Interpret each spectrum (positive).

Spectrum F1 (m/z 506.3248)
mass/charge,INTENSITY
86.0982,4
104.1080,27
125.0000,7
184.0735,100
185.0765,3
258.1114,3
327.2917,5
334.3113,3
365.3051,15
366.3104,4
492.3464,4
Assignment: Composition C25H49NO7P+; not identified further. Estimated probability 0.99. Observed at 440 s.
Peaks: 365.3051 = C23H41O3+ | 327.2917 = C20H39O3+ | 184.0735 = C5H15NO4P+ | 125.0000 = C2H6O4P+ | 104.1080 = C5H14NO+

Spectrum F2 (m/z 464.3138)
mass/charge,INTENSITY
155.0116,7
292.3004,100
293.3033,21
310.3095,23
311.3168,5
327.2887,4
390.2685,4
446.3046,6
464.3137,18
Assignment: Ion C23H47NO6P+, likely [M+H]+ of C23H46NO6P; structure open. Likely class: Glycerophospholipids. Estimated probability 0.98. Observed at 440 s.
Chance of each structure for C23H46NO6P [M+H]+: CCCCCC=CCC=CCCCCCCCCNCCOP(=O)(O)OCC(O)CO (in silico): 14% | not listed: 86%
Peaks: 464.3137 = precursor | 446.3046 = C23H45NO5P+ | 327.2887 = C20H39O3+ | 292.3004 = C20H38N+ | 155.0116 = C3H8O5P+

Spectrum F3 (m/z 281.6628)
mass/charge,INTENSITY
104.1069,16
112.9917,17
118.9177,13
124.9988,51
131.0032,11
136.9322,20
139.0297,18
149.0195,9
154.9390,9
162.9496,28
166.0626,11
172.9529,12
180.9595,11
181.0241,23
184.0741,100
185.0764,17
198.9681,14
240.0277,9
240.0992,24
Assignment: Unknown. Observed at 452 s.

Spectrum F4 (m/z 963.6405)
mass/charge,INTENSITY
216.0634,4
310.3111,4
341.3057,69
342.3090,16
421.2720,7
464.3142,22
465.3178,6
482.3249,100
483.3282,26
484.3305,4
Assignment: Composition C46H97N2O14P2+; not identified further. Estimated probability 0.95. Observed at 456 s.
Peaks: 482.3249 = C23H49NO7P+ | 464.3142 = C23H47NO6P+ | 341.3057 = C21H41O3+ | 310.3111 = C20H40NO+ | 216.0634 = C5H15NO6P+

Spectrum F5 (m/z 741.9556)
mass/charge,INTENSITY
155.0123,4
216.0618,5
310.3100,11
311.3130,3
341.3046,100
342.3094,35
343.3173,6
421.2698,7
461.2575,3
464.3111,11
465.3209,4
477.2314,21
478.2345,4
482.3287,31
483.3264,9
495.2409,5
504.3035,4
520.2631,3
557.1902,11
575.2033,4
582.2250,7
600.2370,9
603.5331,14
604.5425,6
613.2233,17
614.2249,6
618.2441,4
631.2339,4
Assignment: Not annotated. Observed at 457 s.

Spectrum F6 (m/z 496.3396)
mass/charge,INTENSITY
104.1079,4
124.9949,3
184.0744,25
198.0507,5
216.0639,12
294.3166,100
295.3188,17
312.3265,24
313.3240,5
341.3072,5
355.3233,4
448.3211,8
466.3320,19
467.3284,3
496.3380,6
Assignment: Composition C24H51NO7P+; not identified further. Estimated probability 0.96. Observed at 462 s.
Peaks: 496.3380 = precursor | 466.3320 = C23H49NO6P+ | 448.3211 = C23H47NO5P+ | 355.3233 = C22H43O3+ | 341.3072 = C21H41O3+ | 312.3265 = C20H42NO+ | 294.3166 = C20H40N+ | 216.0639 = C5H15NO6P+ | 184.0744 = C5H15NO4P+ | 104.1079 = C5H14NO+

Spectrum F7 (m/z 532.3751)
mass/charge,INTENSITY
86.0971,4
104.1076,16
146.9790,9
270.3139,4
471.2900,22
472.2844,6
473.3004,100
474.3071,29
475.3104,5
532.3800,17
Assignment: Level 3: C26H56NO6P | [M+Na]+ | LPC O-18:0 or isomer. Observed at 471 s.
Peaks: 532.3800 = precursor | 473.3004 = C23H47NaO6P+ | 104.1076 = C5H14NO+ | 86.0971 = C5H12N+

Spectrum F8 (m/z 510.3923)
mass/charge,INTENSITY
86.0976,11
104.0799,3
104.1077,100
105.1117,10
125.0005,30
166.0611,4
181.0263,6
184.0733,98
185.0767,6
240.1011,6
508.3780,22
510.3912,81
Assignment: C26H56NO6P, seen as [M+H]+: LPC O-18:0. Observed at 472 s.
Peaks: 510.3912 = precursor | 240.1011 = C8H19NO5P+ | 184.0733 = C5H15NO4P+ | 181.0263 = C5H10O5P+ | 125.0005 = C2H6O4P+ | 104.1077 = C5H14NO+

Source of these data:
Source given for the study: food metagenome
Mass spectrometer: maXis
Sample metadata: material: egg yolk, raw; method: dilution 5x
Data set: GFOP - subsets - Qemistree
Accession: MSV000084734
